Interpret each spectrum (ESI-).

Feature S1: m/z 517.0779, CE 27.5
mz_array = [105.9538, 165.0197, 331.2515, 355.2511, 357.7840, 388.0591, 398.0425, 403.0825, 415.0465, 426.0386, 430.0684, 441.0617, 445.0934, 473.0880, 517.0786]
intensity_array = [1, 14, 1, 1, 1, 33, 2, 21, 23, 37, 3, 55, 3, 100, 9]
Best ion formula, uncertain: C27H17O11-.
Possible structures for C27H18O11 [M-H]- (probability): O=C(O)Cc1c(-c2ccc3c(c2)OCCO3)oc2cc(O)c3c(=O)c(O)c(-c4ccc(O)c(O)c4)oc3c12 (0.35); other (0.65)
Peaks: 165.0197: C8H5O4-; 388.0591: C22H12O7-•; 403.0825: C23H15O7-; 441.0617: C25H13O8-; 473.0880: C26H17O9-; 517.0786: C27H17O11- precursor

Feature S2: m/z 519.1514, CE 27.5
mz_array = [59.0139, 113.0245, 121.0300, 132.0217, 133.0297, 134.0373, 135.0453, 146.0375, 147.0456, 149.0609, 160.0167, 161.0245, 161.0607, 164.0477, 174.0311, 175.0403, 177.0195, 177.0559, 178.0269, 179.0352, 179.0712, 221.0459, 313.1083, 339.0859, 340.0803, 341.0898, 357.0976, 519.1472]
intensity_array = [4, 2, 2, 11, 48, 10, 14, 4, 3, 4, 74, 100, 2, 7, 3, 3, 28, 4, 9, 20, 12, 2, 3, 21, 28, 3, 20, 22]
Ion C25H27O12-, likely [M-H]- of C25H28O12; structure open.
Peaks: 133.0297: C8H5O2-; 135.0453: C8H7O2-; 149.0609: C9H9O2-; 161.0245: C9H5O3-; 177.0195: C9H5O4-; 179.0352: C9H7O4-; 179.0712: C10H11O3-; 340.0803: C15H16O9-•; 357.0976: C19H17O7-; 519.1472: C25H27O12- precursor

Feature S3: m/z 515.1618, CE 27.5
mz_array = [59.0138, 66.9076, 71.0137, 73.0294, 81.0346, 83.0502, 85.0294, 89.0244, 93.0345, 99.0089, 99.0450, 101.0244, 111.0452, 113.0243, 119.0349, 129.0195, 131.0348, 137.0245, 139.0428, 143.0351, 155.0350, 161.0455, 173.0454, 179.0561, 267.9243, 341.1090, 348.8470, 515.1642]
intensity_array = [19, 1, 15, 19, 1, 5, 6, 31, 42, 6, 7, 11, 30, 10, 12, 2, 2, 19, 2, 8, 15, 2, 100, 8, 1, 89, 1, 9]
The ion is C19H31O16-.
Peaks: 59.0138: C2H3O2-; 71.0137: C3H3O2-; 73.0294: C3H5O2-; 83.0502: C5H7O-; 85.0294: C4H5O2-; 89.0244: C3H5O3-; 93.0345: C6H5O-; 99.0089: C4H3O3-; 99.0450: C5H7O2-; 101.0244: C4H5O3-; 111.0452: C6H7O2-; 113.0243: C5H5O3-; 119.0349: C4H7O4-; 137.0245: C7H5O3-; 143.0351: C6H7O4-; 155.0350: C7H7O4-; 173.0454: C7H9O5-; 179.0561: C6H11O6-; 341.1090: C12H21O11-; 515.1642: C19H31O16- precursor

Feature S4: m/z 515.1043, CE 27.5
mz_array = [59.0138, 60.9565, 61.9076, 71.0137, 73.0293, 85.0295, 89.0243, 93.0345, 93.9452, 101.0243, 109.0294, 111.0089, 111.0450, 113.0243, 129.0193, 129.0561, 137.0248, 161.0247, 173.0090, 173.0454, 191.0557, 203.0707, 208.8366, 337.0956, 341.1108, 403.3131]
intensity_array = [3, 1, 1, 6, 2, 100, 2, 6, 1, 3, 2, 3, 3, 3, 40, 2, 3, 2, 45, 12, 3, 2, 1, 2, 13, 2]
Ion C21H23O15-, likely [M-H]- of C21H24O15; structure open.
Peaks: 71.0137: C3H3O2-; 85.0295: C4H5O2-; 93.0345: C6H5O-; 129.0193: C5H5O4-; 173.0090: C6H5O6-; 173.0454: C7H9O5-

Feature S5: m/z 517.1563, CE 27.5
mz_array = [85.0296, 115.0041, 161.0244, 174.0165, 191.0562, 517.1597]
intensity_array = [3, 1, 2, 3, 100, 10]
The ion is C22H29O14-.
Peaks: 191.0562: C7H11O6-; 517.1597: C22H29O14- precursor

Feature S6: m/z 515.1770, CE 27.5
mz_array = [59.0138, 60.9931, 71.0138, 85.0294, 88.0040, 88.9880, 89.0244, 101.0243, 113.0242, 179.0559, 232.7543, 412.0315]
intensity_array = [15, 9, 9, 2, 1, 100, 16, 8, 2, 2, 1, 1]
The ion is C23H31O13-.
Peaks: 59.0138: C2H3O2-; 60.9931: CHO3-; 71.0138: C3H3O2-; 88.9880: C2HO4-; 89.0244: C3H5O3-; 101.0243: C4H5O3-

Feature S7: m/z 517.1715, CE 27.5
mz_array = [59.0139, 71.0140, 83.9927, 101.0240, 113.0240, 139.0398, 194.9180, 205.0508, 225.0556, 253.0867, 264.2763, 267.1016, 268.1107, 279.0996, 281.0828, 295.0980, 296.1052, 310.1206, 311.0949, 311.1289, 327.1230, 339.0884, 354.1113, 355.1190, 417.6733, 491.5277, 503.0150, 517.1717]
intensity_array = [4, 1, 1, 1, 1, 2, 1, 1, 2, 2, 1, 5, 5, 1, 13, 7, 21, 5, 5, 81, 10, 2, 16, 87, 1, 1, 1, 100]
Ion C26H29O11-, likely [M-H]- of C26H30O11; structure open.
Peaks: 59.0139: C2H3O2-; 281.0828: C17H13O4-; 295.0980: C18H15O4-; 296.1052: C18H16O4-•; 311.1289: C19H19O4-; 354.1113: C20H18O6-•; 355.1190: C20H19O6-; 517.1717: C26H29O11- precursor

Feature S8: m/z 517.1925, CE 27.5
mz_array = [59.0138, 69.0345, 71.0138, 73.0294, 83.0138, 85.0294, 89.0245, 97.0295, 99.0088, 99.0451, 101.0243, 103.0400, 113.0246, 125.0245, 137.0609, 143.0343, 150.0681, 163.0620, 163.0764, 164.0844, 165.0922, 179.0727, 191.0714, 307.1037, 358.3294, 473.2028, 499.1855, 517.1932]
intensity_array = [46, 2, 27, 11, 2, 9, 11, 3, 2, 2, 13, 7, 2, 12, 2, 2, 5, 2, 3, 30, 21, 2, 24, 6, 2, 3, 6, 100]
Ion C23H33O13-, likely [M-H]- of C23H34O13; structure open.
Peaks: 59.0138: C2H3O2-; 69.0345: C4H5O-; 71.0138: C3H3O2-; 73.0294: C3H5O2-; 85.0294: C4H5O2-; 89.0245: C3H5O3-; 97.0295: C5H5O2-; 99.0451: C5H7O2-; 101.0243: C4H5O3-; 103.0400: C4H7O3-; 113.0246: C5H5O3-; 125.0245: C6H5O3-; 137.0609: C8H9O2-; 143.0343: C6H7O4-; 150.0681: C9H10O2-•; 163.0620: C6H11O5-; 163.0764: C10H11O2-; 164.0844: C10H12O2-•; 165.0922: C10H13O2-; 191.0714: C11H11O3-; 307.1037: C12H19O9-; 473.2028: C22H33O11-; 517.1932: C23H33O13- precursor

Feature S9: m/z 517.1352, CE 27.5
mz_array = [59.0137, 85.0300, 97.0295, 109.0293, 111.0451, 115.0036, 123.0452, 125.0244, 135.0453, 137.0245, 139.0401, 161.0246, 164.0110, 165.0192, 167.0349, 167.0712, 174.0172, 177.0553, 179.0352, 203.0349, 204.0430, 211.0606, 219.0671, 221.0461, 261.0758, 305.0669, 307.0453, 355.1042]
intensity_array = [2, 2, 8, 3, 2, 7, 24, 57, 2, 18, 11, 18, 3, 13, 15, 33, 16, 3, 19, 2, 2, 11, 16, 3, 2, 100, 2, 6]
Best ion formula, uncertain: C25H25O12-.
Possible structures for C25H26O12 [M-H]- (probability): COC(=O)C1(O)CC(O)C(OC(=O)c2ccc(O)c(OC)c2)C(OC(=O)C=Cc2ccc(O)c(O)c2)C1 (0.18); other (0.82)
Peaks: 97.0295: C5H5O2-; 115.0036: C4H3O4-; 123.0452: C7H7O2-; 125.0244: C6H5O3-; 137.0245: C7H5O3-; 139.0401: C7H7O3-; 161.0246: C9H5O3-; 165.0192: C8H5O4-; 167.0349: C8H7O4-; 167.0712: C9H11O3-; 174.0172: C6H6O6-•; 179.0352: C9H7O4-; 211.0606: C10H11O5-; 219.0671: C12H11O4-; 305.0669: C15H13O7-; 355.1042: C16H19O9-

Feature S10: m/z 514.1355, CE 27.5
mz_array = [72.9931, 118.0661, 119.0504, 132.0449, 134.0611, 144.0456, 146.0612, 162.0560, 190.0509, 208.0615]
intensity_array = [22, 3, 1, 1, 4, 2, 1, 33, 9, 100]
Best formula C25H25NO11 as [M-H]-; not identified further.
Peaks: 72.9931: C2HO3-; 162.0560: C9H8NO2-; 190.0509: C10H8NO3-; 208.0615: C10H10NO4-

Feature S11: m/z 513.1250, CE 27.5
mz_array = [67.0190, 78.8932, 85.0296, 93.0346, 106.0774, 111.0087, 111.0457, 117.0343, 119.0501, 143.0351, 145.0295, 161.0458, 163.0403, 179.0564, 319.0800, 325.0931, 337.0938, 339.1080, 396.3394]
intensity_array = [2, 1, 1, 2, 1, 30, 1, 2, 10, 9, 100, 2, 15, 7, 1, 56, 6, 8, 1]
The ion is C22H25O14-.
Peaks: 111.0087: C5H3O3-; 119.0501: C8H7O-; 143.0351: C6H7O4-; 145.0295: C9H5O2-; 163.0403: C9H7O3-; 179.0564: C6H11O6-; 325.0931: C15H17O8-; 337.0938: C16H17O8-; 339.1080: C16H19O8-

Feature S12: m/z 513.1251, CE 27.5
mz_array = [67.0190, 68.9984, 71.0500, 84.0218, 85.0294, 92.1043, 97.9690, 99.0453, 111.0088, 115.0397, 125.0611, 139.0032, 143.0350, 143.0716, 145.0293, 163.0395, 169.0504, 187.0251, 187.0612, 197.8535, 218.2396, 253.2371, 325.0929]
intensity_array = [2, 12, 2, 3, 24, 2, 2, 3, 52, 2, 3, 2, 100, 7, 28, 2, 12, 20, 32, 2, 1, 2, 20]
Best ion formula, uncertain: C22H25O14-.
Peaks: 68.9984: C3HO2-; 85.0294: C4H5O2-; 111.0088: C5H3O3-; 143.0350: C6H7O4-; 143.0716: C7H11O3-; 145.0293: C9H5O2-; 169.0504: C8H9O4-; 187.0251: C7H7O6-; 187.0612: C8H11O5-; 325.0929: C15H17O8-

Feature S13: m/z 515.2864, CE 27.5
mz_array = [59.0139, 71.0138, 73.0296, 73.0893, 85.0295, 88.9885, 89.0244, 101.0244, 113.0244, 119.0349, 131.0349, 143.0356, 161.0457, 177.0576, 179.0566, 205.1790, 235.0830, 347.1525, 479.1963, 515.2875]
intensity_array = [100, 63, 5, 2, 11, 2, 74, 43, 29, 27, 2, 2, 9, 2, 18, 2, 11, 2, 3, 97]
The ion is C26H43O10-.
Peaks: 59.0139: C2H3O2-; 71.0138: C3H3O2-; 73.0296: C3H5O2-; 85.0295: C4H5O2-; 89.0244: C3H5O3-; 101.0244: C4H5O3-; 113.0244: C5H5O3-; 119.0349: C4H7O4-; 161.0457: C6H9O5-; 179.0566: C6H11O6-; 235.0830: C9H15O7-; 515.2875: C26H43O10- precursor

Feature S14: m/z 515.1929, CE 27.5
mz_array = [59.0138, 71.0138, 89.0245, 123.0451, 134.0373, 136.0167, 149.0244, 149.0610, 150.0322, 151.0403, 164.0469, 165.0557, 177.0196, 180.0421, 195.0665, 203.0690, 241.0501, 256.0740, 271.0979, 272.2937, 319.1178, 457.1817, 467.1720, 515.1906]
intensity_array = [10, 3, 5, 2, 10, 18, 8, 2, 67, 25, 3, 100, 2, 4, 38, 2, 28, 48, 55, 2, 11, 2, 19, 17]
Ion C27H31O10-, likely [M-H]- of C27H32O10; structure open.
Possible structures for C27H32O10 [M-H]- (probability): COc1cc(C(O)C(CO)Oc2ccc(C(O)C(CO)c3ccc(O)c(OC)c3)cc2OC)ccc1O (0.43); COc1cc(C(O)C(CO)Oc2ccc(C(O)C(CO)Oc3ccccc3OC)cc2OC)ccc1O (0.04); other (0.53)
Peaks: 59.0138: C2H3O2-; 89.0245: C3H5O3-; 136.0167: C7H4O3-•; 149.0244: C8H5O3-; 150.0322: C8H6O3-•; 151.0403: C8H7O3-; 165.0557: C9H9O3-; 195.0665: C10H11O4-; 241.0501: C14H9O4-; 256.0740: C15H12O4-•; 271.0979: C16H15O4-; 467.1720: C26H27O8-; 515.1906: C27H31O10- precursor

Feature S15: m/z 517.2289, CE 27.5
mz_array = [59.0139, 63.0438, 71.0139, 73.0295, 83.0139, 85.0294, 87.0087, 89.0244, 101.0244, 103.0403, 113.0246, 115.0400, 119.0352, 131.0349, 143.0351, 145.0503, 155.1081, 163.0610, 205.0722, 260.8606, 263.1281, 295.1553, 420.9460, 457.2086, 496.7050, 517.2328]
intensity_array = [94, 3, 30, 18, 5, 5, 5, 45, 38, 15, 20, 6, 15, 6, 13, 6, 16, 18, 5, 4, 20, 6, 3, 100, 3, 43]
The ion is C24H37O12-.
Peaks: 59.0139: C2H3O2-; 71.0139: C3H3O2-; 73.0295: C3H5O2-; 83.0139: C4H3O2-; 85.0294: C4H5O2-; 87.0087: C3H3O3-; 89.0244: C3H5O3-; 101.0244: C4H5O3-; 103.0403: C4H7O3-; 113.0246: C5H5O3-; 115.0400: C5H7O3-; 119.0352: C4H7O4-; 131.0349: C5H7O4-; 143.0351: C6H7O4-; 145.0503: C6H9O4-; 155.1081: C9H15O2-; 163.0610: C6H11O5-; 205.0722: C8H13O6-; 295.1553: C16H23O5-; 457.2086: C22H33O10-; 517.2328: C24H37O12- precursor

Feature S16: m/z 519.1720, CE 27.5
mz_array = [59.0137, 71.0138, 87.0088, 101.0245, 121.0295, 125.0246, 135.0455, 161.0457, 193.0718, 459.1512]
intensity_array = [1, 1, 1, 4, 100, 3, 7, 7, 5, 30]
The ion is C22H31O14-.
Peaks: 101.0245: C4H5O3-; 121.0295: C7H5O2-; 135.0455: C8H7O2-; 161.0457: C6H9O5-; 193.0718: C7H13O6-; 459.1512: C20H27O12-

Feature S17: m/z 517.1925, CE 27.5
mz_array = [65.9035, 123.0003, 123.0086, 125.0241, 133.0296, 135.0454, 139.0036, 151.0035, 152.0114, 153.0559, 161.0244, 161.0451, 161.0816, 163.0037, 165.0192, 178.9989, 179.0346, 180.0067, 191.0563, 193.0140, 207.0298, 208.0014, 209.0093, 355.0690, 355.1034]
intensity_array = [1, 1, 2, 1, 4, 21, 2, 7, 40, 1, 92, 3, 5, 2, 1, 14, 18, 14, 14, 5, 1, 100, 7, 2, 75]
Best ion formula, uncertain: C23H33O13-.
Peaks: 133.0296: C8H5O2-; 135.0454: C8H7O2-; 152.0114: C7H4O4-•; 161.0244: C9H5O3-; 161.0816: C7H13O4-; 179.0346: C9H7O4-; 191.0563: C7H11O6-; 193.0140: C9H5O5-; 209.0093: C9H5O6-; 355.1034: C16H19O9-

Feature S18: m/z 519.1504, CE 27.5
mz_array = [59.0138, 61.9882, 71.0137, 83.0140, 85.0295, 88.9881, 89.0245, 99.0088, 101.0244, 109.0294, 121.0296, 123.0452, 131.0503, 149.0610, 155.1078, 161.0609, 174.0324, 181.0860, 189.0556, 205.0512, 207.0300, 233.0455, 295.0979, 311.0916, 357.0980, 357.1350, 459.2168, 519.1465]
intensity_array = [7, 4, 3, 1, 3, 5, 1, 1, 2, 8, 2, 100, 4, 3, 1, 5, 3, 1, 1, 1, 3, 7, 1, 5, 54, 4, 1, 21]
Ion C25H27O12-, likely [M-H]- of C25H28O12; structure open.
Peaks: 59.0138: C2H3O2-; 88.9881: C2HO4-; 109.0294: C6H5O2-; 123.0452: C7H7O2-; 131.0503: C9H7O-; 161.0609: C10H9O2-; 233.0455: C12H9O5-; 357.0980: C19H17O7-; 519.1465: C25H27O12- precursor

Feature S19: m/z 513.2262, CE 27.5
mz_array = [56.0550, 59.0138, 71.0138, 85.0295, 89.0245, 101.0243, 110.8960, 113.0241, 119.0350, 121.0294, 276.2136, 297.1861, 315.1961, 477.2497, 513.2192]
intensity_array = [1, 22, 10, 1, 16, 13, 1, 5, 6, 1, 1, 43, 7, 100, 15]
Ion C26H38ClO8-, likely [M+Cl]- of C26H38O8; structure open. Class: Prenol lipids.
Peaks: 59.0138: C2H3O2-; 71.0138: C3H3O2-; 89.0245: C3H5O3-; 101.0243: C4H5O3-; 113.0241: C5H5O3-; 119.0350: C4H7O4-; 297.1861: C20H25O2-; 315.1961: C20H27O3-; 477.2497: C26H37O8-

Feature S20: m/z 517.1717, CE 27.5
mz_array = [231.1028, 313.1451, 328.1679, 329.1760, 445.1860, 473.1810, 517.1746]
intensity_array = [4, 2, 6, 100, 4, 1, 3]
Best ion formula, uncertain: C26H29O11-.
Peaks: 231.1028: C14H15O3-; 329.1760: C20H25O4-; 517.1746: C26H29O11- precursor

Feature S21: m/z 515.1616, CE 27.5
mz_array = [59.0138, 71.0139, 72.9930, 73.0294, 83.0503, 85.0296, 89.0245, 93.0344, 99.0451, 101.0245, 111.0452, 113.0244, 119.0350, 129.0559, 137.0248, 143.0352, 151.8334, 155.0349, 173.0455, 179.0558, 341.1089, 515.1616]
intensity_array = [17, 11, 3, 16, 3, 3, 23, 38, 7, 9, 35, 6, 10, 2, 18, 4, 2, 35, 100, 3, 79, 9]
The ion is C19H31O16-.
Peaks: 59.0138: C2H3O2-; 71.0139: C3H3O2-; 73.0294: C3H5O2-; 89.0245: C3H5O3-; 93.0344: C6H5O-; 99.0451: C5H7O2-; 101.0245: C4H5O3-; 111.0452: C6H7O2-; 113.0244: C5H5O3-; 119.0350: C4H7O4-; 137.0248: C7H5O3-; 155.0349: C7H7O4-; 173.0455: C7H9O5-; 341.1089: C12H21O11-; 515.1616: C19H31O16- precursor

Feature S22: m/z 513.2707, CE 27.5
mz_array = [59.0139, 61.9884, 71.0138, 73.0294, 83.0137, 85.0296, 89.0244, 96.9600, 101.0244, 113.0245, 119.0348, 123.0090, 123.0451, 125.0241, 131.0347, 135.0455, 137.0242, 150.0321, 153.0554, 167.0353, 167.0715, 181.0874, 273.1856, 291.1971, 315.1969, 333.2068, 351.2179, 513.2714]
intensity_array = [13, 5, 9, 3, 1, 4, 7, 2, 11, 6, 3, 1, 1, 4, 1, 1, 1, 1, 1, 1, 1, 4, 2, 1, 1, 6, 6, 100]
The ion is C26H41O10-.
Peaks: 59.0139: C2H3O2-; 71.0138: C3H3O2-; 73.0294: C3H5O2-; 83.0137: C4H3O2-; 85.0296: C4H5O2-; 89.0244: C3H5O3-; 101.0244: C4H5O3-; 113.0245: C5H5O3-; 119.0348: C4H7O4-; 123.0451: C7H7O2-; 125.0241: C6H5O3-; 131.0347: C5H7O4-; 135.0455: C8H7O2-; 137.0242: C7H5O3-; 153.0554: C8H9O3-; 167.0353: C8H7O4-; 167.0715: C9H11O3-; 181.0874: C10H13O3-; 273.1856: C18H25O2-; 291.1971: C18H27O3-; 315.1969: C20H27O3-; 333.2068: C20H29O4-; 351.2179: C20H31O5-; 513.2714: C26H41O10- precursor

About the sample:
Species named by the depositors: Taxus wallichiana var. chinensis
Mass spectrometer: Q Exactive
Study: Reference metabolome of Taxus wallichiana var. chinensis, several tissues, redundant spectra removed
